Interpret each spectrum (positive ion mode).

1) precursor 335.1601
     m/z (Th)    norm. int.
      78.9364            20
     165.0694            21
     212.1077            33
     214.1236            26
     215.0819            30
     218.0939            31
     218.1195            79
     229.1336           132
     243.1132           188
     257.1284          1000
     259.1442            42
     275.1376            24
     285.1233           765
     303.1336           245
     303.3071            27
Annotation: Ion C17H23N2O5+, likely [M+H]+ of C17H22N2O5; structure open. Retention 6.9 min.
Peak formulas, by exact mass: 285.1233: C16H17N2O3+ | 259.1442: C15H19N2O2+ | 257.1284: C15H17N2O2+ | 243.1132: C14H15N2O2+ | 229.1336: C14H17N2O+

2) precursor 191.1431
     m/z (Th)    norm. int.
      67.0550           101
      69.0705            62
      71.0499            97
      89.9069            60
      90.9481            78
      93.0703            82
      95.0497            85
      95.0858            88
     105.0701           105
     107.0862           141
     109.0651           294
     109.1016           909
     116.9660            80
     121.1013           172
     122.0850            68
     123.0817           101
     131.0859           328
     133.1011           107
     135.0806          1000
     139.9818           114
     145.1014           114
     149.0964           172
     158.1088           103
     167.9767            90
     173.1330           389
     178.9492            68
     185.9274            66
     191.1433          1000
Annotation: The ion is C13H19O+. Retention 7.4 min.
Peak formulas, by exact mass: 191.1433: C13H19O+ (precursor) | 173.1330: C13H17+ | 158.1088: C12H14+• | 149.0964: C10H13O+ | 145.1014: C11H13+ | 135.0806: C9H11O+ | 133.1011: C10H13+ | 131.0859: C10H11+ | 123.0817: C8H11O+ | 121.1013: C9H13+ | 109.1016: C8H13+ | 109.0651: C7H9O+ | 107.0862: C8H11+ | 105.0701: C8H9+ | 95.0858: C7H11+ | 95.0497: C6H7O+ | 93.0703: C7H9+ | 71.0499: C4H7O+ | 69.0705: C5H9+ | 67.0550: C5H7+

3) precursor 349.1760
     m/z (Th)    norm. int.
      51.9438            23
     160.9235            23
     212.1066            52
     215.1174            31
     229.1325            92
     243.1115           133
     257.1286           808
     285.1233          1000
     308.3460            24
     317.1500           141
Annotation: Ion C18H25N2O5+, likely [M+H]+ of C18H24N2O5; structure open. Retention 8.0 min.
Peak formulas, by exact mass: 317.1500: C17H21N2O4+ | 285.1233: C16H17N2O3+ | 257.1286: C15H17N2O2+ | 243.1115: C11H17NO5+•

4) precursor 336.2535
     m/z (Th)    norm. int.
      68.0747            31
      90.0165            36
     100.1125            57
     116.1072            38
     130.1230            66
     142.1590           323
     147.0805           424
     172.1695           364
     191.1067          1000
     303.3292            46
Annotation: The ion is C20H34NO3+. Retention 8.5 min.
Peak formulas, by exact mass: 191.1067: C12H15O2+ | 172.1695: C10H22NO+ | 147.0805: C10H11O+ | 142.1590: C9H20N+ | 130.1230: C7H16NO+ | 100.1125: C6H14N+

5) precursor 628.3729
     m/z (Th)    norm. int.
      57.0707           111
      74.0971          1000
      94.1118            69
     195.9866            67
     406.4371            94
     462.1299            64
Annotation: Unknown. Retention 10.3 min.

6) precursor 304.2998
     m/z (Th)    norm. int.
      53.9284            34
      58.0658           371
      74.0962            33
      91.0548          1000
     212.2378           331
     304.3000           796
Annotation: The ion is C21H38N+. Class: Benzene and substituted derivatives. Retention 10.4 min.
Peak formulas, by exact mass: 304.3000: C21H38N+ (precursor) | 212.2378: C14H30N+ | 91.0548: C7H7+ | 58.0658: C3H8N+

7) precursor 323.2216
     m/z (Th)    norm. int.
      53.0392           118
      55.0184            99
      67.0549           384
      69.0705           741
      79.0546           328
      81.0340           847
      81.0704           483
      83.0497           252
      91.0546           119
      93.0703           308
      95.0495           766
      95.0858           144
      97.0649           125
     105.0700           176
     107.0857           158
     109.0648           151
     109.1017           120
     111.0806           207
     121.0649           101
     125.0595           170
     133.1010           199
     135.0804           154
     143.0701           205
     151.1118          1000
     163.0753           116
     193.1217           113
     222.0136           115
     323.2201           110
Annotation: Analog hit: FA 18:3;O | [M+H]+ | delta +27.9949 | +CO. That gives C19H30O4 ([M+H]+). The formula is firmer than the structure. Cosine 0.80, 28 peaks. Retention 10.9 min.
Peak formulas, by exact mass: 323.2201: C19H31O4+ (precursor) | 163.0753: C10H11O2+ | 151.1118: C10H15O+ | 135.0804: C9H11O+ | 133.1010: C10H13+ | 125.0595: C7H9O2+ | 121.0649: C8H9O+ | 111.0806: C7H11O+ | 109.1017: C8H13+ | 109.0648: C7H9O+ | 107.0857: C8H11+ | 105.0700: C8H9+ | 97.0649: C6H9O+ | 95.0858: C7H11+ | 95.0495: C6H7O+ | 93.0703: C7H9+ | 91.0546: C7H7+ | 83.0497: C5H7O+ | 81.0704: C6H9+ | 81.0340: C5H5O+ | 79.0546: C6H7+ | 69.0705: C5H9+ | 67.0549: C5H7+

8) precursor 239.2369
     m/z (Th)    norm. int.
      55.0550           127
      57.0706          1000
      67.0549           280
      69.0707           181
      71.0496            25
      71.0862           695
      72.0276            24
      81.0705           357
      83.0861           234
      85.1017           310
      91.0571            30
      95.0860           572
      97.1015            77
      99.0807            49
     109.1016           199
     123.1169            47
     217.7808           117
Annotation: The ion is C16H31O+. Class: Fatty Acyls. Retention 11.2 min.
Peak formulas, by exact mass: 123.1169: C9H15+ | 109.1016: C8H13+ | 99.0807: C6H11O+ | 97.1015: C7H13+ | 95.0860: C7H11+ | 85.1017: C6H13+ | 83.0861: C6H11+ | 81.0705: C6H9+ | 71.0862: C5H11+ | 69.0707: C5H9+ | 67.0549: C5H7+ | 57.0706: C4H9+ | 55.0550: C4H7+

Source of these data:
Organism or sample type: Synechococcus sp. PCC 7502
Instrument: Q Exactive HF
Material: cell pellet
Method: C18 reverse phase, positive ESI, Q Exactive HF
Extract: methanol-water (4:1)
Title: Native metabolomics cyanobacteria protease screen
